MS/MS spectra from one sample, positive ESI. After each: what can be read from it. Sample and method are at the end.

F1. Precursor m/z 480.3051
FAINT:
463.3753 462.3178 445.3870 445.2814 420.2493 [C20H39NO6P+ loss of C3H8O] 403.3653 372.9638 357.0680 355.0725 355.0573 353.2976 300.0663 297.0728 286.3119 255.9886 195.0317 167.0767 153.0543 149.0268 90.0831
MODERATE:
463.1329 420.3544 371.1051 281.0513 223.0641 207.0325 88.0785
INTENSE:
339.2867
-> LPE 18:1, C23H46NO7P, [M+H]+; lysophosphatidylethanolamine by its class-specific fragments. RT = 4.2 min

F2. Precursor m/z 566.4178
FAINT:
548.4027 383.3511 383.3419 372.0690 372.0515 371.0545 196.0387 195.0392 104.1077 [C5H14NO+] 86.0978
MODERATE:
394.4031 [C26H52NO+ loss of C3H9O6P] 369.3509 [C27H45+ loss of C2H16NO7P] 184.0728 [C5H15NO4P+]
INTENSE:
566.4169 [C29H61NO7P+ precursor]
-> lysophosphatidylcholine; LPC 21:0; C29H60NO7P; [M+H]+. RT = 4.0 min

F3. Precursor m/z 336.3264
FAINT:
254.2455 240.2340 238.2169 [C15H28NO+ loss of C7H14] 237.0805 212.2018 [C13H26NO+ loss of C9H16] 205.1973 195.0359 175.1438 161.1328 [C12H17+ loss of C10H25NO] 156.1414 151.1454 149.1324 [C11H17+ loss of C11H25NO] 147.1169 [C11H15+ loss of C11H27NO] 137.1323 [C10H17+ loss of C12H25NO] 135.1170 [C10H15+] 133.1010 [C10H13+] 123.1160 [C9H15+] 121.1014 [C9H13+] 109.1021 [C8H13+] 97.1019 [C7H13+] 95.0862 [C7H11+] 83.0862 [C6H11+] 81.0711 69.0718 55.0561
MODERATE:
301.2881 [C22H37+ loss of H2O + NH3]
INTENSE:
336.3260 [C22H42NO+ precursor] 319.3000 [C22H39O+ loss of NH3]
-> Composition C22H42NO+; not identified further. Estimated probability 0.99. RT = 4.0 min

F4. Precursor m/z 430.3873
FAINT:
413.3257 412.3692 311.2975 309.2797 171.1216 156.1381 [C9H18NO+] 116.1094 98.0982 85.1028 81.0698 [C6H9+]
MODERATE:
297.2786 [C19H37O2+ loss of C6H15NO2] 174.1485 [C9H20NO2+]
INTENSE:
430.3876 [C25H52NO4+ precursor]
-> Likely formula C25H51NO4 ([M+H]+, ion C25H52NO4+). Likely class: Fatty Acyls. Estimated probability 0.95. RT = 4.1 min.
Structure candidates for C25H51NO4 [M+H]+, most likely first: CCCCCCCCCCCCCCCC(=O)OC(C)CN(CC(C)O)CC(C)O (in silico) 0.17 | not listed 0.83

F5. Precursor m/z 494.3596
FAINT:
451.3215 434.2906 420.3248 [C22H47NO4P+ loss of C3H6O2] 374.2838 198.0523 155.0116
MODERATE:
476.3489 [C25H51NO5P+ loss of H2O] 340.3547 322.3461 [C22H44N+ loss of C3H9O6P]
INTENSE:
494.3593 [C25H53NO6P+ precursor]
-> Lipid LPE O-20:1 (C25H52NO6P, [M+H]+); chains and positions are not fixed. Estimated probability 0.91. RT = 4.0 min

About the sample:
Organism or sample type: Mus musculus
Study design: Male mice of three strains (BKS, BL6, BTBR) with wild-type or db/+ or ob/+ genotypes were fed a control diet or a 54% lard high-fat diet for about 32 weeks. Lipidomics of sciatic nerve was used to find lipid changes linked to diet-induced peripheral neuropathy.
Time: 36 weeks of age
Method: QTOF positive mode
Material: sciatic nerve
Strain: BKS (C57BLKS/J)
Treatment: high-fat diet (54% kcal lard)
Genotype: wild type
Dataset: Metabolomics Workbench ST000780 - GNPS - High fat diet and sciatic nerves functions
